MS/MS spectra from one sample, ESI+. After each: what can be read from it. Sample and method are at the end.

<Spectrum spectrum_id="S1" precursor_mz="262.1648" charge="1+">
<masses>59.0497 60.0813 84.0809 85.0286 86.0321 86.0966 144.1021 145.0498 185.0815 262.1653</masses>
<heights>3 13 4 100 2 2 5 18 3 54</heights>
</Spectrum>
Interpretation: Main product ions: 145.0498 C6H9O4+, 144.1021 C7H14NO2+, 85.0286 C4H5O2+, 60.0813 C3H10N+. Fragments are those of a acylcarnitine. Mass fits CAR 5:0;O, C12H23NO5, as [M+H]+. The places of the oxygens and of any double bond are not determined. RT = 0.4 min

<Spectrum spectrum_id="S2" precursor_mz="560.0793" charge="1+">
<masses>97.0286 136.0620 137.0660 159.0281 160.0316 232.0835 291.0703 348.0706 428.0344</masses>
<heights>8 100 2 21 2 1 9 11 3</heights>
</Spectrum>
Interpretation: Main product ions: 136.0620 C5H6N5+, 97.0286 C5H5O2+. [M+H]+ of C15H23N5O14P2: Adenosine 5'-diphosphoribose, Nc1ncnc2c1ncn2C1OC(COP(=O)(O)OP(=O)(O)OCC(O)C(O)C(O)C=O)C(O)C1O, or an isomer much like it. Class: Purine nucleotides. RT = 0.3 min.
Chance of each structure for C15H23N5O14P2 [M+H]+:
- 0.13 Adenosine 5'-diphosphoribose, Nc1ncnc2c1ncn2C1OC(COP(=O)(O)OP(=O)(O)OCC2OC(O)C(O)C2O)C(O)C1O
- 0.87 something else

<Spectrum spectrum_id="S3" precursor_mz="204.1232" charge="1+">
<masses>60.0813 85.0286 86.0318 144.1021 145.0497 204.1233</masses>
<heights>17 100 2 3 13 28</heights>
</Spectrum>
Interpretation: Fragment formulas: 145.0497 C6H9O4+, 144.1021 C7H14NO2+, 85.0286 C4H5O2+, 60.0813 C3H10N+. C9H18NO4, seen as [M]+. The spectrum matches Acetylcarnitine, CC(=O)OC(CC(=O)O)C[N+](C)(C)C (MSI level 2). In shorthand, CAR 2:0. Belongs to Lipids and lipid-like molecules > Fatty Acyls. RT = 0.3 min

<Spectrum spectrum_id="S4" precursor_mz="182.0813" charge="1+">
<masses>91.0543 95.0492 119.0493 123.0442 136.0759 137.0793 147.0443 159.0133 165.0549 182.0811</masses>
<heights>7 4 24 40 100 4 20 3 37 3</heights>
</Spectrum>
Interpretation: Main product ions: 165.0549 C9H9O3+, 136.0759 C8H10NO+, 123.0442 C7H7O2+, 119.0493 C8H7O+. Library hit: Tyrosine; C9H11NO3; [M+H]+; NC(Cc1ccc(O)cc1)C(=O)O. Compound class: Organic acids and derivatives > Carboxylic acids and derivatives. RT = 0.3 min

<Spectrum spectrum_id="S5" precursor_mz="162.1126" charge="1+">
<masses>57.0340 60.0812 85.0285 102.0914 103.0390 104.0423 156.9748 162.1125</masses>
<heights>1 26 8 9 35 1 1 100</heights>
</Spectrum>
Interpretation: Fragment formulas: 103.0390 C4H7O3+, 102.0914 C5H12NO+, 85.0285 C4H5O2+, 60.0812 C3H10N+. The ion is C7H16NO3+. RT = 0.3 min

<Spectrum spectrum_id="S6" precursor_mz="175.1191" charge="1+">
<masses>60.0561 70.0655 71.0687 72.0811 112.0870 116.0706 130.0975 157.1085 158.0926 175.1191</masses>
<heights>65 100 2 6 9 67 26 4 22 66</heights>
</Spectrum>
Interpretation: Main product ions: 130.0975 C5H12N3O+, 116.0706 C5H10NO2+, 70.0655 C4H8N+. Neutral formula C6H14N4O2 ([M+H]+); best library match Arginine, SMILES N=C(N)NCCCC(N)C(=O)O. Belongs to Organic acids and derivatives / Carboxylic acids and derivatives. RT = 0.2 min

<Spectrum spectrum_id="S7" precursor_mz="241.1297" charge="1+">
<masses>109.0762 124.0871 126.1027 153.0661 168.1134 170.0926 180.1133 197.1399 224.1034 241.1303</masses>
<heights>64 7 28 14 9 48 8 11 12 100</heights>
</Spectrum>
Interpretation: Main product ions: 170.0926 C7H12N3O2+, 153.0661 C7H9N2O2+, 126.1027 C6H12N3+, 109.0762 C6H9N2+. [M+H]+ of Anserine (C10H16N4O3); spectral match. Cn1cncc1CC(NC(=O)CCN)C(=O)O. Compound class: Organic acids and derivatives > Peptidomimetics. RT = 0.2 min

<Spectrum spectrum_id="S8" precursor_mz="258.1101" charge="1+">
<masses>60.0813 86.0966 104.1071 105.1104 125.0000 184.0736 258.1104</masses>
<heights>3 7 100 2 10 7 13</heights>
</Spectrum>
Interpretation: Main product ions: 184.0736 C5H15NO4P+, 125.0000 C2H6O4P+, 104.1071 C5H14NO+, 86.0966 C5H12N+. Level 2: Glycero-3-phosphocholine | C8H21NO6P | [M]+ | C[N+](C)(C)CCOP(=O)(O)OCC(O)CO. Class: Glycerophospholipids. RT = 0.3 min

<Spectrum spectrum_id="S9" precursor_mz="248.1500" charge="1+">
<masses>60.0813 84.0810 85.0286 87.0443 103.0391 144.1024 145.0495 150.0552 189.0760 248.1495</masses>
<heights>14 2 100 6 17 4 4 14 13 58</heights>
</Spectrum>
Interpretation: Assigned ions: 189.0760 C8H13O5+, 103.0391 C4H7O3+, 85.0286 C4H5O2+, 60.0813 C3H10N+. Lipid CAR 4:0;O (C11H21NO5, [M+H]+), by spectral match. Class: acylcarnitine. RT = 0.3 min

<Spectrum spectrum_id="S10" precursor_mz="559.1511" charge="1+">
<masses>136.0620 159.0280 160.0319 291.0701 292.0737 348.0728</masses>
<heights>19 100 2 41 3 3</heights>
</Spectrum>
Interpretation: The ion is C20H24N8NaO10+. Class: Purine nucleosides. RT = 0.4 min.
Chance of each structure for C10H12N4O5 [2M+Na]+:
- 0.30 Inosine, O=c1nc[nH]c2c1ncn2C1OC(CO)C(O)C1O
- 0.70 something else

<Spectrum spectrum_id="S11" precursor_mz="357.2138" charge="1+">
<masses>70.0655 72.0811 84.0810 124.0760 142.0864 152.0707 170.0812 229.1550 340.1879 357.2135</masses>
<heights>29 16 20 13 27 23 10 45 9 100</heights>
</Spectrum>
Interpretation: Peaks explained: 229.1550 C11H21N2O3+, 152.0707 C8H10NO2+, 142.0864 C7H12NO2+, 70.0655 C4H8N+. Tentative composition C16H29N4O5+. RT = 0.3 min

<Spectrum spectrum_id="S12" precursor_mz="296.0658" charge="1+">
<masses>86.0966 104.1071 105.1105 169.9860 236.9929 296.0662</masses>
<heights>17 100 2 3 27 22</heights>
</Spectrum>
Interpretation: Fragment formulas: 236.9929 C5H11KO6P+, 104.1071 C5H14NO+, 86.0966 C5H12N+. Glycero-3-phosphocholine, C[N+](C)(C)CCOP(=O)([O-])OCC(O)CO; C8H20NO6P, [M+K]+. No standard was run. Class: Glycerophospholipids. RT = 0.2 min.
Chance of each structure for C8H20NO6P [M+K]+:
- 0.95 Glycero-3-phosphocholine, C[N+](C)(C)CCOP(=O)([O-])OCC(O)CO
- 0.05 something else

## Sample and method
Sample origin: Mus musculus
Acquired on: Q Exactive
Preparation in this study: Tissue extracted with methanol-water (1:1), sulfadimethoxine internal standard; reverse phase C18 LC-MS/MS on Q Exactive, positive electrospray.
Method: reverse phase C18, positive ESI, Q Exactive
Extract: methanol-water (1:1)
Data set: ABX 3D Mouse Plates 1-16
Accession: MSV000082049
